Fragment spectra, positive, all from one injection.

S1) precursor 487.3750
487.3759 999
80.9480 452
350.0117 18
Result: Unassigned. Observed at 6.7 min.

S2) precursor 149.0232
149.0233 999 C8H5O3+ precursor
121.0284 238 C7H5O2+
65.0389 60 C5H5+
93.0698 53
107.0854 41
121.1010 34
93.0334 30 C6H5O+
81.0700 27
79.0544 15
111.0440 12
98.0362 12
122.0315 11
105.0697 10
Result: Ion formula C8H5O3+; adduct and structure open. May be an in-source fragment. Observed at 6.7 min.

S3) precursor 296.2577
278.2474 999 C18H32NO+
81.0699 134 C6H9+
95.0856 113 C7H11+
110.0600 112 C6H8NO+
71.0856 102 C5H11+
99.0805 91 C6H11O+
250.2526 83 C17H32N+
67.0546 79 C5H7+
69.0701 78 C5H9+
109.1011 71 C8H13+
232.9284 63
147.1171 58 C11H15+
279.2296 52
254.2489 51
296.2587 49 C18H34NO2+ precursor
Result: Ion formula C18H34NO2+; adduct and structure open. Observed at 6.7 min.

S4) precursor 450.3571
85.0285 999 C4H5O2+
450.3585 630 C27H48NO4+ precursor
95.0854 255 C7H11+
81.0701 240 C6H9+
60.0812 215 C3H10N+
67.0545 162 C5H7+
109.1011 127 C8H13+
71.0858 106 C5H11+
89.0598 101
69.0702 52 C5H9+
93.0699 43 C7H9+
Result: Ion formula C27H48NO4+; adduct and structure open. Likely class: Fatty Acyls. Observed at 6.7 min.

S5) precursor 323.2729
323.2729 999 C24H35+ precursor
213.1634 135 C16H21+
187.1477 96 C14H19+
227.1793 95 C17H23+
95.0854 84 C7H11+
159.1168 82 C12H15+
135.1166 75 C10H15+
81.0699 72 C6H9+
161.1324 65 C12H17+
109.1011 65 C8H13+
173.1321 62 C13H17+
107.0855 55 C8H11+
121.1011 52 C9H13+
201.1637 49 C15H21+
145.1011 49 C11H13+
199.1481 47 C15H19+
149.1326 46 C11H17+
133.1013 46 C10H13+
215.1792 45 C16H23+
147.1168 44 C11H15+
105.0698 43 C8H9+
267.2097 41 C20H27+
241.1943 40 C18H25+
119.0855 39 C9H11+
93.0699 39 C7H9+
123.1162 36 C9H15+
175.1480 32 C13H19+
185.1328 32 C14H17+
Result: Ion formula C24H35+; adduct and structure open. Observed at 6.8 min.

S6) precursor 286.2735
62.0604 999 C2H8NO+
76.0758 443 C3H10NO+
269.2470 157 C17H33O2+
58.0654 154 C3H8N+
286.2742 126 C17H36NO2+ precursor
71.0860 109 C5H11+
81.0702 92 C6H9+
57.0705 87 C4H9+
95.0858 76 C7H11+
Result: Level 3: NAE 15:0 | C17H35NO2 | [M+H]+. Observed at 6.8 min.

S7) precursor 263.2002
263.2003 999 C17H27O2+ precursor
149.1325 715 C11H17+
107.0854 553 C8H11+
95.0854 451 C7H11+
135.1167 404 C10H15+
121.1011 403 C9H13+
81.0700 357 C6H9+
109.1010 346 C8H13+
93.0698 343 C7H9+
147.1168 257 C11H15+
133.1010 244 C10H13+
67.0544 181 C5H7+
203.1797 173 C15H23+
123.1168 171 C9H15+
119.0854 170 C9H11+
225.0435 161
69.0701 149 C5H9+
245.1891 143 C17H25O+
83.0857 131 C6H11+
207.1380 127 C13H19O2+
167.1065 122 C10H15O2+
161.1325 119 C12H17+
79.0542 107 C6H7+
245.2257 106
55.0547 60 C4H7+
105.0700 58 C8H9+
193.1217 57 C12H17O2+
189.1278 56 C13H17O+
Result: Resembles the [M+H]+ spectrum of b-Caryophyllene oxide (C=C1CCC2OC2(C)CCC2C1CC2(C)C, m/z 221.1900); the precursor differs by +C2H2O. So [M+H]+ of C17H26O2. Probably an acetyl group added; the site is not known. The link is tentative. Observed at 6.8 min.

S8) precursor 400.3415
85.0284 999 C4H5O2+
400.3418 384 C23H46NO4+ precursor
60.0812 113 C3H10N+
341.2668 49
Result: Ion formula C23H46NO4+; adduct and structure open. Likely class: Fatty Acyls. Observed at 6.8 min.

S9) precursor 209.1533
95.0855 999 C7H11+
149.1324 830 C11H17+
81.0699 471 C6H9+
117.9593 396
209.1540 391 C13H21O2+ precursor
107.0853 382 C8H11+
191.1426 376 C13H19O+
84.9598 342
93.0698 327 C7H9+
173.1324 219 C13H17+
109.1014 149 C8H13+
149.0605 144
135.0808 106 C9H11O+
67.0546 95 C5H7+
153.0905 86 C9H13O2+
135.1168 85 C10H15+
121.1009 81 C9H13+
79.0545 71 C6H7+
111.0413 61
50.0662 45
Result: Ion formula C13H21O2+; adduct and structure open. Observed at 6.8 min.

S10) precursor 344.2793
76.0395 999 C2H6NO2+
326.2677 150 C19H36NO3+
69.0702 131 C5H9+
121.1010 127 C9H13+
97.1009 126 C7H13+
81.0699 116 C6H9+
95.0856 112 C7H11+
57.0704 83 C4H9+
83.0859 79 C6H11+
67.0548 74 C5H7+
149.1331 73 C11H17+
135.1174 69 C10H15+
109.1015 69 C8H13+
233.2273 65
Result: Ion formula C19H38NO4+; adduct and structure open. Likely class: Carboxylic acids and derivatives. Observed at 6.8 min.

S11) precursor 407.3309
407.3299 999 C29H43O+ precursor
95.0855 400 C7H11+
107.0854 375 C8H11+
201.1643 364 C15H21+
187.1480 311 C14H19+
109.1011 294 C8H13+
81.0701 293 C6H9+
159.1170 284 C12H15+
175.1481 262 C13H19+
145.1011 251 C11H13+
189.1639 247 C14H21+
133.1013 237 C10H13+
157.1015 235 C12H13+
215.1796 218 C16H23+
173.1330 145 C13H17+
161.1322 131 C12H17+
199.1482 124 C15H19+
149.1329 122 C11H17+
135.1166 122 C10H15+
123.1164 118 C9H15+
163.1483 118 C12H19+
213.1633 116 C16H21+
205.1592 116 C14H21O+
185.1319 109 C14H17+
147.1164 108 C11H15+
121.1011 107 C9H13+
389.3211 104 C29H41+
93.0700 98 C7H9+
Result: Ion formula C29H43O+; adduct and structure open. Likely class: Prenol lipids. Observed at 6.8 min.

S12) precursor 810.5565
89.0597 999 C4H9O2+
133.0858 537 C6H13O3+
71.0858 341 C5H11+
87.0441 291 C4H7O2+
85.1013 193 C6H13+
291.2314 157 C19H31O2+
247.2050 136 C17H27O+
57.0703 123 C4H9+
121.0648 112 C8H9O+
177.1122 110 C8H17O4+
147.0801 100 C10H11O+
131.0700 57 C6H11O3+
Result: Ion C41H80NO14+, likely [M+NH4]+ of C41H76O14; structure open. Likely class: Phenol ethers. Observed at 6.8 min.
Possible structures for C41H76O14 [M+NH4]+ (probability): CCCCCCCCCc1ccc(OCCOCCOCCOCCOCCOCCOCCOCCOCCOCCOCCOCCOCCO)cc1 (0.46); CCCCCCC(C)(C)c1ccc(OCCOCCOCCOCCOCCOCCOCCOCCOCCOCCOCCOCCOCCO)cc1 (0.07); CCC(C)CCC(CC)c1ccc(OCCOCCOCCOCCOCCOCCOCCOCCOCCOCCOCCOCCOCCO)cc1 (0.05); CCCCCC(C)(CC)c1ccc(OCCOCCOCCOCCOCCOCCOCCOCCOCCOCCOCCOCCOCCO)cc1 (0.04); not listed (0.38)

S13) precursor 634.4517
89.0597 999 C4H9O2+ from *CCOCCO
133.0857 586 C6H13O3+ from *CCOCCOCCO
71.0857 416 C5H11+ from *CCCCC
85.1012 271 C6H13+ from *CCCCCC
291.2314 262 C19H31O2+ from *CCOCCOc1ccc(CCCCCCCCC)cc1
121.0647 184 C8H9O+
247.2056 172 C17H27O+ from *CCOc1ccc(CCCCCCCCC)cc1
57.0703 171 C4H9+ from *CCCC
87.0441 157 C4H7O2+
177.1117 141 C8H17O4+ from *CCOCCOCCOCCO
165.0914 128 C10H13O2+
147.0798 117 C10H11O+
Result: [M+NH4]+ of Nonoxynol-9 (C33H60O10); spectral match. O(CCOCCOCCOCCOCCOCCOCCO)CCOCCOc1ccc(CCCCCCCCC)cc1. (Benzenoids > Phenol ethers). Observed at 6.9 min.

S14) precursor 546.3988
89.0597 999
133.0858 526
71.0858 429 C5H11+
104.1070 346
121.0647 308 C8H9O+
247.2055 250 C17H27O+
165.0907 240 C10H13O2+
291.2313 234 C19H31O2+
85.1013 226 C6H13+
57.0703 214 C4H9+
177.1120 160
487.2777 130
87.0440 125 C4H7O2+
403.2310 120 C20H35O8+
147.0802 112 C10H11O+
209.1173 96 C12H17O3+
146.9815 68
Result: Ion formula C29H56NO8+; adduct and structure open. Likely class: Phenol ethers. Observed at 6.9 min.

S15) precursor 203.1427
133.1011 999 C10H13+
185.1325 880 C14H17+
203.1436 853 C14H19O+ precursor
147.1167 836 C11H15+
119.0854 829 C9H11+
95.0854 772 C7H11+
105.0698 738 C8H9+
175.1479 714 C13H19+
81.0700 599 C6H9+
107.0853 593 C8H11+
159.1165 512 C12H15+
143.0851 415 C11H11+
161.1322 397 C12H17+
109.1010 394 C8H13+
157.1013 385 C12H13+
161.0956 352 C11H13O+
93.0699 331 C7H9+
145.1009 302 C11H13+
121.1010 277 C9H13+
91.0542 206 C7H7+
131.0855 195 C10H11+
67.0545 118 C5H7+
111.9680 114
69.0701 111 C5H9+
112.9665 70
147.0797 65 C10H11O+
163.1519 62
117.0703 62 C9H9+
Result: Ion formula C14H19O+; adduct and structure open. Observed at 6.9 min.

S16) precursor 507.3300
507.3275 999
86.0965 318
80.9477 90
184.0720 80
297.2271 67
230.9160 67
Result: No annotation. Observed at 6.9 min.

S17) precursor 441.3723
95.0854 999 C7H11+
121.0648 804 C8H9O+
89.0598 740
109.1012 418 C8H13+
165.0909 415 C10H13O2+
135.1167 412 C10H15+
107.0854 406 C8H11+
81.0699 401 C6H9+
71.0858 400 C5H11+
133.0855 387
229.1951 373 C17H25+
137.1323 368 C10H17+
121.1009 338 C9H13+
149.1326 294 C11H17+
85.1011 292 C6H13+
177.1635 278 C13H21+
57.0702 269 C4H9+
195.1739 260 C13H23O+
133.1010 258 C10H13+
149.0959 244 C10H13O+
93.0700 235 C7H9+
139.1119 226 C9H15O+
187.1481 144 C14H19+
201.1630 137 C15H21+
315.1797 133
159.1163 130 C12H15+
147.1162 127 C11H15+
123.1167 122 C9H15+
Result: Ion formula C30H49O2+; adduct and structure open. Likely class: Prenol lipids. Observed at 6.9 min.
Possible structures for C30H48O2 [M+H]+ (probability): allobetulone, CC1(C)CCC23CCC4(C)C(CCC5C6(C)CCC(=O)C(C)(C)C6CCC54C)C2C1OC3 (0.08); Betulinaldehyde, C=C(C)C1CCC2(C=O)CCC3(C)C(CCC4C5(C)CCC(O)C(C)(C)C5CCC43C)C12 (0.04); CC1(C)CCC23CCC4(C)C(CCC5C6(C)C(=O)CCC(C)(C)C6CCC54C)C2C1OC3 (0.04); C=C(C=O)C1CCC2(C)CCC3(C)C(CCC4C5(C)CCC(O)C(C)(C)C5CCC43C)C12 (0.03); not listed (0.81)

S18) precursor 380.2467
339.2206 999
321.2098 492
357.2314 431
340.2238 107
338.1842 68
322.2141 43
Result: Unknown. Observed at 7.0 min.

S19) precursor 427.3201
149.0960 999 C10H13O+
151.0753 586 C9H11O2+
85.0284 285 C4H5O2+
191.1066 242 C12H15O2+
205.1219 146 C13H17O2+
109.1013 120 C8H13+
95.0855 113 C7H11+
135.1164 73 C10H15+
107.0856 71 C8H11+
177.0909 68 C11H13O2+
150.0996 65
165.0908 60 C10H13O2+
121.1010 59 C9H13+
81.0700 57 C6H9+
123.1168 53 C9H15+
149.1324 49 C11H17+
69.0701 49 C5H9+
177.1640 44 C13H21+
133.1009 43 C10H13+
Result: Ion formula C28H43O3+; adduct and structure open. Likely class: Prenol lipids. Observed at 7.0 min.

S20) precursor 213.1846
69.0702 999 C5H9+
177.1637 772 C13H21+
95.0855 706 C7H11+
83.0856 697 C6H11+
97.1012 676 C7H13+
121.1010 641
81.0700 507 C6H9+
135.1167 498 C10H15+
55.0547 484 C4H7+
57.0703 419 C4H9+
107.0854 411 C8H11+
97.0647 358 C6H9O+
71.0858 308 C5H11+
139.1114 269 C9H15O+
149.9405 259
195.1746 247 C13H23O+
93.0700 245 C7H9+
111.0804 239 C7H11O+
125.0957 220 C8H13O+
109.1012 211 C8H13+
111.1166 206 C8H15+
85.1014 174 C6H13+
67.0546 153 C5H7+
153.1275 140 C10H17O+
79.0545 117 C6H7+
131.9298 93
85.0648 92 C5H9O+
88.0758 90
Result: Ion formula C13H25O2+; adduct and structure open. Observed at 7.0 min.
Possible structures (probability): 13-Hydroxytridecanoic acid, O=C(O)CCCCCCCCCCCCO as [M+H-H2O]+ (0.04); delta-Tridecalactone, CCCCCCCCC1CCCC(=O)O1 as [M+H]+ (0.04); 8-hydroxytridecanoic acid, CCCCCC(O)CCCCCCC(=O)O as [M+H-H2O]+ (0.03); not listed (0.89)

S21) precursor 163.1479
163.1480 999 C12H19+ precursor
107.0855 679 C8H11+
121.1011 483 C9H13+
93.0699 376 C7H9+
81.0700 326 C6H9+
95.0855 299 C7H11+
79.0543 192 C6H7+
135.1166 141 C10H15+
113.9637 139
69.0702 96 C5H9+
83.0855 82 C6H11+
67.0545 74 C5H7+
131.9742 51
72.9373 50
55.0547 41 C4H7+
91.0542 31 C7H7+
Result: Ion formula C12H19+; adduct and structure open. Observed at 7.0 min.

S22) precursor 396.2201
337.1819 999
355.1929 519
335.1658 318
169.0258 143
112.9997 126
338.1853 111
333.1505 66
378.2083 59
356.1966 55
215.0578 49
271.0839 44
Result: No confident match or formula. Observed at 7.0 min.

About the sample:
Organism: Mus musculus
MS platform: Q Exactive
Method: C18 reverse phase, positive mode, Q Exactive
Extract: methanol-water (1:1)
Time: surgery
Sleep: ad libitum
Strain: C57BL/6N
Material: stool
Treatment: BBS (control)
Latitude and longitude as deposited: 42.06 N, 87.67 W
Data set: ONR Primary - Stool
